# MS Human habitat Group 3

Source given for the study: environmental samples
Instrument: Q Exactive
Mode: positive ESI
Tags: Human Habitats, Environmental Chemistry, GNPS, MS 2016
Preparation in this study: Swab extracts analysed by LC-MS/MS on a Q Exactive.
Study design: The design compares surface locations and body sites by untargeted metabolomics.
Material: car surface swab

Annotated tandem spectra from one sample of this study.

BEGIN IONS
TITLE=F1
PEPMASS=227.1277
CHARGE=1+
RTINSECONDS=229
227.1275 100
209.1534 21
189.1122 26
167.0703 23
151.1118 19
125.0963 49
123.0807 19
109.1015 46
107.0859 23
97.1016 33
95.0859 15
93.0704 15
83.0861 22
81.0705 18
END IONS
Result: The ion is C12H19O4+. May be an in-source fragment.
Peak formulas, by exact mass: m/z 227.1275 C12H19O4+ precursor; m/z 189.1122 C9H17O4+ (loss of C3H2); m/z 167.0703 C9H11O3+ (loss of C3H8O); m/z 151.1118 C10H15O+ (loss of C2H4O3); m/z 109.1015 C8H13+; m/z 107.0859 C8H11+; m/z 97.1016 C7H13+; m/z 95.0859 C7H11+; m/z 93.0704 C7H9+; m/z 83.0861 C6H11+; m/z 81.0705 C6H9+

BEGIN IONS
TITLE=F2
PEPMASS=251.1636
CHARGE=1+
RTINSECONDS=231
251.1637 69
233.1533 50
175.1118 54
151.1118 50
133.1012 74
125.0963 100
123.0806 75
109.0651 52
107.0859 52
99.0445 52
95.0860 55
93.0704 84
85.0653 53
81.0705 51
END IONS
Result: The ion is C15H23O3+.
Peak formulas, by exact mass: m/z 251.1637 C15H23O3+ precursor; m/z 233.1533 C15H21O2+ (loss of H2O); m/z 175.1118 C12H15O+ (loss of C3H8O2); m/z 151.1118 C10H15O+; m/z 133.1012 C10H13+; m/z 109.0651 C7H9O+; m/z 107.0859 C8H11+; m/z 99.0445 C5H7O2+; m/z 95.0860 C7H11+; m/z 93.0704 C7H9+; m/z 85.0653 C5H9O+; m/z 81.0705 C6H9+

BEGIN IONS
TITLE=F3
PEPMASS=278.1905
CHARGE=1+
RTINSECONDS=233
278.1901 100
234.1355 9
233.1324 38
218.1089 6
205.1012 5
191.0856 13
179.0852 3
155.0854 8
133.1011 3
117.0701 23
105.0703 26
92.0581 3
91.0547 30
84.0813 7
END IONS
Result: [M+H]+ of C20H23N. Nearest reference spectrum Amitriptyline, CN(C)CCC=C1c2ccccc2CCc2ccccc21; the fit is partial, so an isomer is as likely.
Peak formulas, by exact mass: m/z 278.1901 C20H24N+ precursor; m/z 233.1324 C18H17+ (loss of C2H7N); m/z 218.1089 C17H14+•; m/z 205.1012 C16H13+ (loss of C4H11N); m/z 191.0856 C15H11+ (loss of C5H13N); m/z 179.0852 C14H11+ (loss of C6H13N); m/z 155.0854 C12H11+; m/z 117.0701 C9H9+; m/z 105.0703 C8H9+; m/z 91.0547 C7H7+; m/z 84.0813 C5H10N+

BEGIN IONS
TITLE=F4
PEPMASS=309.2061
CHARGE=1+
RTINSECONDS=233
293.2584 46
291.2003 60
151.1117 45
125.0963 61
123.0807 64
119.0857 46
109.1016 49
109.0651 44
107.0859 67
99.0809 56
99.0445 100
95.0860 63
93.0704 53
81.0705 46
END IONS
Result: The ion is C18H29O4+.
Peak formulas, by exact mass: m/z 151.1117 C10H15O+; m/z 119.0857 C9H11+; m/z 109.1016 C8H13+; m/z 109.0651 C7H9O+; m/z 107.0859 C8H11+; m/z 99.0809 C6H11O+; m/z 99.0445 C5H7O2+; m/z 95.0860 C7H11+; m/z 93.0704 C7H9+; m/z 81.0705 C6H9+

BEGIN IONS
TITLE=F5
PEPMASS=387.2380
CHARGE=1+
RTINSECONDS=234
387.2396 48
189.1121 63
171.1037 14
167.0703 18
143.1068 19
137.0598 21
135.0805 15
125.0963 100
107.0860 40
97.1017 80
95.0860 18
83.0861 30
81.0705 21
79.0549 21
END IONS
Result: The ion is C20H35O7+.
Peak formulas, by exact mass: m/z 387.2396 C20H35O7+ precursor; m/z 189.1121 C9H17O4+; m/z 167.0703 C9H11O3+; m/z 143.1068 C8H15O2+; m/z 137.0598 C8H9O2+; m/z 107.0860 C8H11+; m/z 97.1017 C7H13+; m/z 95.0860 C7H11+; m/z 83.0861 C6H11+; m/z 81.0705 C6H9+; m/z 79.0549 C6H7+

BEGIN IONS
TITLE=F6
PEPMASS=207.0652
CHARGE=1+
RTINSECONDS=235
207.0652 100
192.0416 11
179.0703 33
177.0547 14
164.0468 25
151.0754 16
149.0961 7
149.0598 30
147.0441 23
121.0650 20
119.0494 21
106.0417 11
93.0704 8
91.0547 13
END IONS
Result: The ion is C11H11O4+.
Peak formulas, by exact mass: m/z 207.0652 C11H11O4+ precursor; m/z 192.0416 C10H8O4+•; m/z 179.0703 C10H11O3+ (loss of CO); m/z 177.0547 C10H9O3+ (loss of CH2O); m/z 164.0468 C9H8O3+•; m/z 151.0754 C9H11O2+ (loss of C2O2); m/z 149.0598 C9H9O2+ (loss of C2H2O2); m/z 147.0441 C9H7O2+ (loss of C2H4O2); m/z 121.0650 C8H9O+ (loss of C3H2O3); m/z 119.0494 C8H7O+ (loss of C3H4O3); m/z 106.0417 C7H6O+•; m/z 93.0704 C7H9+; m/z 91.0547 C7H7+

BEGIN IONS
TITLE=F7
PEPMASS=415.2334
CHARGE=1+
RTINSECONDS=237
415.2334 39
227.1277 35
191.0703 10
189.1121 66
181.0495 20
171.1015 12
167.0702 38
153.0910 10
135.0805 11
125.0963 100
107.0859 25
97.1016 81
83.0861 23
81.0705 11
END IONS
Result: The ion is C21H35O8+.
Peak formulas, by exact mass: m/z 415.2334 C21H35O8+ precursor; m/z 227.1277 C12H19O4+; m/z 191.0703 C11H11O3+; m/z 189.1121 C9H17O4+; m/z 181.0495 C9H9O4+; m/z 171.1015 C9H15O3+; m/z 167.0702 C9H11O3+; m/z 153.0910 C9H13O2+; m/z 107.0859 C8H11+; m/z 97.1016 C7H13+; m/z 83.0861 C6H11+; m/z 81.0705 C6H9+

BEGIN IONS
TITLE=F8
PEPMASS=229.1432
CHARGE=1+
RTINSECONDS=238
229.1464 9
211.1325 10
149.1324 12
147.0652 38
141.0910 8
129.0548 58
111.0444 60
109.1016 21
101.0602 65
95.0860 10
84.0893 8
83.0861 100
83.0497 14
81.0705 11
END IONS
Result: The ion is C12H21O4+.
Peak formulas, by exact mass: m/z 229.1464 C12H21O4+ precursor; m/z 211.1325 C12H19O3+ (loss of H2O); m/z 149.1324 C11H17+ (loss of CH4O4); m/z 147.0652 C6H11O4+ (loss of C6H10); m/z 141.0910 C8H13O2+ (loss of C4H8O2); m/z 129.0548 C6H9O3+; m/z 111.0444 C6H7O2+; m/z 109.1016 C8H13+; m/z 101.0602 C5H9O2+; m/z 95.0860 C7H11+; m/z 83.0861 C6H11+; m/z 83.0497 C5H7O+; m/z 81.0705 C6H9+

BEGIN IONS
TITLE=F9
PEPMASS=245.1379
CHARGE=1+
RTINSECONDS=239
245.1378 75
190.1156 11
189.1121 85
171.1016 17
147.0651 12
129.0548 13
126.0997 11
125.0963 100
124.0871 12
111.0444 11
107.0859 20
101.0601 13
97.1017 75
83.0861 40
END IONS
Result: The ion is C12H21O5+. May be an in-source fragment.
Peak formulas, by exact mass: m/z 245.1378 C12H21O5+ precursor; m/z 189.1121 C9H17O4+ (loss of C3H4O); m/z 171.1016 C9H15O3+ (loss of C3H6O2); m/z 147.0651 C6H11O4+ (loss of C6H10O); m/z 129.0548 C6H9O3+; m/z 111.0444 C6H7O2+; m/z 107.0859 C8H11+; m/z 101.0601 C5H9O2+; m/z 97.1017 C7H13+; m/z 83.0861 C6H11+

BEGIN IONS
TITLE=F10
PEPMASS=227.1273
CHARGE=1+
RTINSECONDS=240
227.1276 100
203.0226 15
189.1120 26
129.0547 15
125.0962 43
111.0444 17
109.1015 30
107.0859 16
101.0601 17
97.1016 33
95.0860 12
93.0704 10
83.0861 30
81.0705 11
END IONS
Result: The ion is C12H19O4+. May be an in-source fragment.
Peak formulas, by exact mass: m/z 227.1276 C12H19O4+ precursor; m/z 189.1120 C9H17O4+ (loss of C3H2); m/z 129.0547 C6H9O3+ (loss of C6H10O); m/z 111.0444 C6H7O2+; m/z 109.1015 C8H13+; m/z 107.0859 C8H11+; m/z 101.0601 C5H9O2+; m/z 97.1016 C7H13+; m/z 95.0860 C7H11+; m/z 93.0704 C7H9+; m/z 83.0861 C6H11+; m/z 81.0705 C6H9+

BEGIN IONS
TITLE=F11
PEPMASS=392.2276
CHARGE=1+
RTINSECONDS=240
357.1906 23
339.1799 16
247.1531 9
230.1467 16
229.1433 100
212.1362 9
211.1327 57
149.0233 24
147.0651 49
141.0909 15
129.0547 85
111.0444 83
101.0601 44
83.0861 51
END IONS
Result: Likely formula C18H30O8 ([M+NH4]+, ion C18H34NO8+).
Possible structures for C18H30O8 [M+NH4]+ (probability): 6-[6-(5-carboxypentanoyloxy)hexoxy]-6-oxohexanoic acid, O=C(O)CCCCC(=O)OCCCCCCOC(=O)CCCCC(=O)O, p=16%; 6-[4-(5-carboxypentanoyloxy)hexoxy]-6-oxohexanoic acid, CCC(CCCOC(=O)CCCCC(=O)O)OC(=O)CCCCC(=O)O, p=4%; CC(CCCOC(=O)CCCCC(=O)O)COC(=O)CCCCC(=O)O, p=4%; 6-[5-(5-carboxypentanoyloxy)hexoxy]-6-oxohexanoic acid, CC(CCCCOC(=O)CCCCC(=O)O)OC(=O)CCCCC(=O)O, p=4%; CC(CCOC(=O)CCCCC(=O)O)CCOC(=O)CCCCC(=O)O, p=3%; something else, p=69%
Peak formulas, by exact mass: m/z 357.1906 C18H29O7+ (loss of H2O + NH3); m/z 339.1799 C18H27O6+ (loss of 2 H2O + NH3); m/z 229.1433 C12H21O4+; m/z 211.1327 C12H19O3+; m/z 149.0233 C8H5O3+; m/z 147.0651 C6H11O4+; m/z 141.0909 C8H13O2+; m/z 129.0547 C6H9O3+; m/z 111.0444 C6H7O2+; m/z 101.0601 C5H9O2+; m/z 83.0861 C6H11+

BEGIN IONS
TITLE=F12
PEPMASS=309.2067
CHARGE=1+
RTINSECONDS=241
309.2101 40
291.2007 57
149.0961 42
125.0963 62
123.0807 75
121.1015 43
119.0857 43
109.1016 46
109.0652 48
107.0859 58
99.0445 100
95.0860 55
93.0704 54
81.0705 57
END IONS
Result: The ion is C18H29O4+.
Peak formulas, by exact mass: m/z 119.0857 C9H11+; m/z 109.1016 C8H13+; m/z 109.0652 C7H9O+; m/z 107.0859 C8H11+; m/z 99.0445 C5H7O2+; m/z 95.0860 C7H11+; m/z 93.0704 C7H9+; m/z 81.0705 C6H9+

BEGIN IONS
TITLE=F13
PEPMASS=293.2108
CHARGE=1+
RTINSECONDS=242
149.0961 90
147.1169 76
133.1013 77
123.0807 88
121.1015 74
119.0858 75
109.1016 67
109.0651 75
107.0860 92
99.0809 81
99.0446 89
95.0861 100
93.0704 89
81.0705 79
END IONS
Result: Unassigned.

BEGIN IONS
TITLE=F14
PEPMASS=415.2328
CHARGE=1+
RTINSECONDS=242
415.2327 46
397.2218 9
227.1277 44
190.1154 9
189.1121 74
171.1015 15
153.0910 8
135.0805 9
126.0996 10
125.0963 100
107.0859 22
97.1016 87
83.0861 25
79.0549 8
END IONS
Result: The ion is C21H35O8+.
Peak formulas, by exact mass: m/z 415.2327 C21H35O8+ precursor; m/z 397.2218 C21H33O7+ (loss of H2O); m/z 227.1277 C12H19O4+; m/z 189.1121 C9H17O4+; m/z 171.1015 C9H15O3+; m/z 153.0910 C9H13O2+; m/z 107.0859 C8H11+; m/z 97.1016 C7H13+; m/z 83.0861 C6H11+; m/z 79.0549 C6H7+

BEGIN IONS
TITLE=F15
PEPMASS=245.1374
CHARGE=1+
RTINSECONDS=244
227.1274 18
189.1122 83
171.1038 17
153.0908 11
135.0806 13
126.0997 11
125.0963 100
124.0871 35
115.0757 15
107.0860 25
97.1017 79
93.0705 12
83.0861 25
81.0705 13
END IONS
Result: No annotation.

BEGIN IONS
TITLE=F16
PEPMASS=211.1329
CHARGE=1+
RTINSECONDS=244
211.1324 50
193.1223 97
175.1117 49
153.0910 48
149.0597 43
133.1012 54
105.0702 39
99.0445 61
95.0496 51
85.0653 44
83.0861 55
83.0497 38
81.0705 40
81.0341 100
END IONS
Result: The ion is C12H19O3+.
Peak formulas, by exact mass: m/z 211.1324 C12H19O3+ precursor; m/z 193.1223 C12H17O2+ (loss of H2O); m/z 175.1117 C12H15O+ (loss of 2 H2O); m/z 153.0910 C9H13O2+ (loss of C3H6O); m/z 149.0597 C9H9O2+ (loss of C3H10O); m/z 133.1012 C10H13+ (loss of C2H6O3); m/z 105.0702 C8H9+; m/z 99.0445 C5H7O2+; m/z 95.0496 C6H7O+; m/z 85.0653 C5H9O+; m/z 83.0861 C6H11+; m/z 83.0497 C5H7O+; m/z 81.0705 C6H9+; m/z 81.0341 C5H5O+

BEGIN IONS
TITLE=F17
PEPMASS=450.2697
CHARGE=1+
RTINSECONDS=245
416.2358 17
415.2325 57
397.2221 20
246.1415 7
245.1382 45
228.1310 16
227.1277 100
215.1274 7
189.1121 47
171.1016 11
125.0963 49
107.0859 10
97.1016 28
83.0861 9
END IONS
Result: Tentative composition C21H40NO9+.
Peak formulas, by exact mass: m/z 415.2325 C21H35O8+ (loss of H2O + NH3); m/z 397.2221 C21H33O7+ (loss of 2 H2O + NH3); m/z 245.1382 C12H21O5+; m/z 227.1277 C12H19O4+; m/z 215.1274 C11H19O4+; m/z 189.1121 C9H17O4+; m/z 171.1016 C9H15O3+; m/z 107.0859 C8H11+; m/z 97.1016 C7H13+; m/z 83.0861 C6H11+

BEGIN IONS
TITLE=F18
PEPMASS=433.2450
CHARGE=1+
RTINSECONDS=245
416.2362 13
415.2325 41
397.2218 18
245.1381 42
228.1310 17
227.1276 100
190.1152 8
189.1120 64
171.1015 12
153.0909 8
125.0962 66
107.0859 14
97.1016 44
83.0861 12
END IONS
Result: Tentative composition C21H37O9+.
Peak formulas, by exact mass: m/z 415.2325 C21H35O8+ (loss of H2O); m/z 397.2218 C21H33O7+ (loss of 2 H2O); m/z 245.1381 C12H21O5+; m/z 227.1276 C12H19O4+; m/z 189.1120 C9H17O4+; m/z 171.1015 C9H15O3+; m/z 153.0909 C9H13O2+; m/z 107.0859 C8H11+; m/z 97.1016 C7H13+; m/z 83.0861 C6H11+

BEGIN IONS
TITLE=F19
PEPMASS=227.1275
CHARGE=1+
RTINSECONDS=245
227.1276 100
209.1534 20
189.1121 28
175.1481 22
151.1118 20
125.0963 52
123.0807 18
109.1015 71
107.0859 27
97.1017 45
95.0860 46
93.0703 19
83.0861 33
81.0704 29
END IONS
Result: The ion is C12H19O4+. May be an in-source fragment.
Peak formulas, by exact mass: m/z 227.1276 C12H19O4+ precursor; m/z 189.1121 C9H17O4+ (loss of C3H2); m/z 151.1118 C10H15O+ (loss of C2H4O3); m/z 109.1015 C8H13+; m/z 107.0859 C8H11+; m/z 97.1017 C7H13+; m/z 95.0860 C7H11+; m/z 93.0703 C7H9+; m/z 83.0861 C6H11+; m/z 81.0704 C6H9+

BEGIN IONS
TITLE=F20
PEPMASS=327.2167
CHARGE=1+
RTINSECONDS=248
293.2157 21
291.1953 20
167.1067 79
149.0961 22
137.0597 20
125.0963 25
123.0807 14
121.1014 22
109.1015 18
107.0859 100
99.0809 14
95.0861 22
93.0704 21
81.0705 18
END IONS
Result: Likely formula C18H30O5 ([M+H]+, ion C18H31O5+).
Peak formulas, by exact mass: m/z 291.1953 C18H27O3+ (loss of 2 H2O); m/z 167.1067 C10H15O2+; m/z 137.0597 C8H9O2+; m/z 109.1015 C8H13+; m/z 107.0859 C8H11+; m/z 99.0809 C6H11O+; m/z 95.0861 C7H11+; m/z 93.0704 C7H9+; m/z 81.0705 C6H9+

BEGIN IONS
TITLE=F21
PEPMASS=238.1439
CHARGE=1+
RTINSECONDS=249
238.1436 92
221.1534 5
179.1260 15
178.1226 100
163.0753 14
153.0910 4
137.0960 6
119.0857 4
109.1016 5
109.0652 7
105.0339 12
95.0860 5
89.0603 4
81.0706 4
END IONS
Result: The ion is C13H20NO3+.
Peak formulas, by exact mass: m/z 238.1436 C13H20NO3+ precursor; m/z 178.1226 C11H16NO+ (loss of C2H4O2); m/z 163.0753 C10H11O2+ (loss of C3H9NO); m/z 137.0960 C9H13O+; m/z 109.1016 C8H13+; m/z 109.0652 C7H9O+; m/z 105.0339 C7H5O+; m/z 95.0860 C7H11+

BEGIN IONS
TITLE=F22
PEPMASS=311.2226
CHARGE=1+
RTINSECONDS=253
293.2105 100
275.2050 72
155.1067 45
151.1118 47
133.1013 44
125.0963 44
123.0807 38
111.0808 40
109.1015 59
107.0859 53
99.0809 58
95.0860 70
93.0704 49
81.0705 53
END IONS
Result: The ion is C18H31O4+.
Peak formulas, by exact mass: m/z 293.2105 C18H29O3+ (loss of H2O); m/z 155.1067 C9H15O2+; m/z 151.1118 C10H15O+; m/z 133.1013 C10H13+; m/z 111.0808 C7H11O+; m/z 109.1015 C8H13+; m/z 107.0859 C8H11+; m/z 99.0809 C6H11O+; m/z 95.0860 C7H11+; m/z 93.0704 C7H9+; m/z 81.0705 C6H9+

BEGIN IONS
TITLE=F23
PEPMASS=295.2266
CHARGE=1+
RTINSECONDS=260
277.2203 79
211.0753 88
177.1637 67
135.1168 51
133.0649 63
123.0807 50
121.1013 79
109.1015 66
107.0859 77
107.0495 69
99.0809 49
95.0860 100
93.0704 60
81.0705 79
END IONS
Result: Likely formula C18H30O3 ([M+H]+, ion C18H31O3+).
Peak formulas, by exact mass: m/z 177.1637 C13H21+; m/z 135.1168 C10H15+; m/z 133.0649 C9H9O+; m/z 109.1015 C8H13+; m/z 107.0859 C8H11+; m/z 107.0495 C7H7O+; m/z 99.0809 C6H11O+; m/z 95.0860 C7H11+; m/z 93.0704 C7H9+; m/z 81.0705 C6H9+

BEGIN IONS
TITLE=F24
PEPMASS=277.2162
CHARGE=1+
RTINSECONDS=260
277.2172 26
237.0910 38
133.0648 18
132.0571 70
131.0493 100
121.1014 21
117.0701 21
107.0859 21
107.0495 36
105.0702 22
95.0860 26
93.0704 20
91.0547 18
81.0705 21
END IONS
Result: The ion is C18H29O2+.
Peak formulas, by exact mass: m/z 277.2172 C18H29O2+ precursor; m/z 133.0648 C9H9O+; m/z 132.0571 C9H8O+•; m/z 131.0493 C9H7O+; m/z 117.0701 C9H9+; m/z 107.0859 C8H11+; m/z 107.0495 C7H7O+; m/z 105.0702 C8H9+; m/z 95.0860 C7H11+; m/z 93.0704 C7H9+; m/z 91.0547 C7H7+; m/z 81.0705 C6H9+

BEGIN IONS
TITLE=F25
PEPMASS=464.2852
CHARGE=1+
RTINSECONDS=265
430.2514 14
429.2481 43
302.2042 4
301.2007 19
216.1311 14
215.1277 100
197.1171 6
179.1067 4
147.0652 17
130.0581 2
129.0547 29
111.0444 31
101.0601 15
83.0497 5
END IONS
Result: Likely formula C22H38O9 ([M+NH4]+, ion C22H42NO9+).
Peak formulas, by exact mass: m/z 429.2481 C22H37O8+ (loss of H2O + NH3); m/z 301.2007 C16H29O5+; m/z 215.1277 C11H19O4+; m/z 197.1171 C11H17O3+; m/z 147.0652 C6H11O4+; m/z 129.0547 C6H9O3+; m/z 111.0444 C6H7O2+; m/z 101.0601 C5H9O2+; m/z 83.0497 C5H7O+

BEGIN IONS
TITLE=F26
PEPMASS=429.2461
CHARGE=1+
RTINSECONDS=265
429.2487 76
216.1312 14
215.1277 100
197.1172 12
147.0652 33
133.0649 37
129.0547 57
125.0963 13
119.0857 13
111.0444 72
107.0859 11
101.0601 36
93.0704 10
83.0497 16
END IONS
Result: The ion is C22H37O8+.
Peak formulas, by exact mass: m/z 429.2487 C22H37O8+ precursor; m/z 215.1277 C11H19O4+; m/z 197.1172 C11H17O3+; m/z 147.0652 C6H11O4+; m/z 133.0649 C9H9O+; m/z 129.0547 C6H9O3+; m/z 119.0857 C9H11+; m/z 111.0444 C6H7O2+; m/z 107.0859 C8H11+; m/z 101.0601 C5H9O2+; m/z 93.0704 C7H9+; m/z 83.0497 C5H7O+

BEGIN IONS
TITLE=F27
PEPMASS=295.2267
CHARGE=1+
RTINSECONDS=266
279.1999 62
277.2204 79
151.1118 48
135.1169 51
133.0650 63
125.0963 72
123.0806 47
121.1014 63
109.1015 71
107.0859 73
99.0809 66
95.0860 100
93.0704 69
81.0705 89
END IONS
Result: Likely formula C18H30O3 ([M+H]+, ion C18H31O3+).
Peak formulas, by exact mass: m/z 151.1118 C10H15O+; m/z 135.1169 C10H15+; m/z 133.0650 C9H9O+; m/z 109.1015 C8H13+; m/z 107.0859 C8H11+; m/z 99.0809 C6H11O+; m/z 95.0860 C7H11+; m/z 93.0704 C7H9+; m/z 81.0705 C6H9+

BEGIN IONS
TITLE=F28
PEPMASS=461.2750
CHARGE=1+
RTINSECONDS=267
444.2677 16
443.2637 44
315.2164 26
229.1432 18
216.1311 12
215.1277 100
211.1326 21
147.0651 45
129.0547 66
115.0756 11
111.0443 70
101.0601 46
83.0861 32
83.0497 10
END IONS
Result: Likely formula C23H40O9 ([M+H]+, ion C23H41O9+).
Peak formulas, by exact mass: m/z 443.2637 C23H39O8+ (loss of H2O); m/z 315.2164 C17H31O5+; m/z 229.1432 C12H21O4+; m/z 215.1277 C11H19O4+; m/z 211.1326 C12H19O3+; m/z 147.0651 C6H11O4+; m/z 129.0547 C6H9O3+; m/z 115.0756 C6H11O2+; m/z 111.0443 C6H7O2+; m/z 101.0601 C5H9O2+; m/z 83.0861 C6H11+; m/z 83.0497 C5H7O+

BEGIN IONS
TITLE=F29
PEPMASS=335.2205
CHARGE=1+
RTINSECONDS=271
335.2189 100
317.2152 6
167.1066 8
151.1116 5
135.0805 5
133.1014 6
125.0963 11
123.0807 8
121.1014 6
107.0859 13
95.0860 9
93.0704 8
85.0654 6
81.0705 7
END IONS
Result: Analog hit: FA 18:3;O2 | [M+H-H2O]+ | delta +42.0106 | +C2H2O. 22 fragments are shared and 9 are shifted. Ion formula C20H31O4+. The link is tentative.
Peak formulas, by exact mass: m/z 335.2189 C20H31O4+ precursor; m/z 167.1066 C10H15O2+; m/z 151.1116 C10H15O+; m/z 133.1014 C10H13+; m/z 107.0859 C8H11+; m/z 95.0860 C7H11+; m/z 93.0704 C7H9+; m/z 85.0654 C5H9O+; m/z 81.0705 C6H9+

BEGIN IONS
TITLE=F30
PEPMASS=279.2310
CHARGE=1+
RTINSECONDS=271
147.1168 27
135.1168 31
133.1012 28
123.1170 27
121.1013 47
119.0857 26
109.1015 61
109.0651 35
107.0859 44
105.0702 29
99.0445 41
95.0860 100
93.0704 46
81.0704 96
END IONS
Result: Tentative: FA 18:3 (C18H30O2, [M+H]+).
Peak formulas, by exact mass: m/z 147.1168 C11H15+; m/z 135.1168 C10H15+; m/z 133.1012 C10H13+; m/z 123.1170 C9H15+; m/z 119.0857 C9H11+; m/z 109.1015 C8H13+; m/z 109.0651 C7H9O+; m/z 107.0859 C8H11+; m/z 105.0702 C8H9+; m/z 95.0860 C7H11+; m/z 93.0704 C7H9+; m/z 81.0704 C6H9+

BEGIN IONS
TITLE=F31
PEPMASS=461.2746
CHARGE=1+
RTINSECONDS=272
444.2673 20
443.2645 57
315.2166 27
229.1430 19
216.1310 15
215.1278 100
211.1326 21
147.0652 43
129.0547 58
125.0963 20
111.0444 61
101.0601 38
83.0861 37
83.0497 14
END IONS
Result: Likely formula C23H40O9 ([M+H]+, ion C23H41O9+).
Peak formulas, by exact mass: m/z 443.2645 C23H39O8+ (loss of H2O); m/z 315.2166 C17H31O5+; m/z 229.1430 C12H21O4+; m/z 215.1278 C11H19O4+; m/z 211.1326 C12H19O3+; m/z 147.0652 C6H11O4+; m/z 129.0547 C6H9O3+; m/z 111.0444 C6H7O2+; m/z 101.0601 C5H9O2+; m/z 83.0861 C6H11+; m/z 83.0497 C5H7O+

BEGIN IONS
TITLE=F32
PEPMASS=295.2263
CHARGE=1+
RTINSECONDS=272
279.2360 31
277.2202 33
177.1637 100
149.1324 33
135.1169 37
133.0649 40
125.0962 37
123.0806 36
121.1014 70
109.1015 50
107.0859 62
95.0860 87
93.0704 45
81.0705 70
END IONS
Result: Likely formula C18H30O3 ([M+H]+, ion C18H31O3+).
Peak formulas, by exact mass: m/z 177.1637 C13H21+; m/z 149.1324 C11H17+; m/z 135.1169 C10H15+; m/z 133.0649 C9H9O+; m/z 109.1015 C8H13+; m/z 107.0859 C8H11+; m/z 95.0860 C7H11+; m/z 93.0704 C7H9+; m/z 81.0705 C6H9+

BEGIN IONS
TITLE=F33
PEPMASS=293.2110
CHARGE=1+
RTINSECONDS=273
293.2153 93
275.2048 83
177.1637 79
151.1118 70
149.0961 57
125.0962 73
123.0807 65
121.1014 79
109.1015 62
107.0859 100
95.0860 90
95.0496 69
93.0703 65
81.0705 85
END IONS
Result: Not annotated.
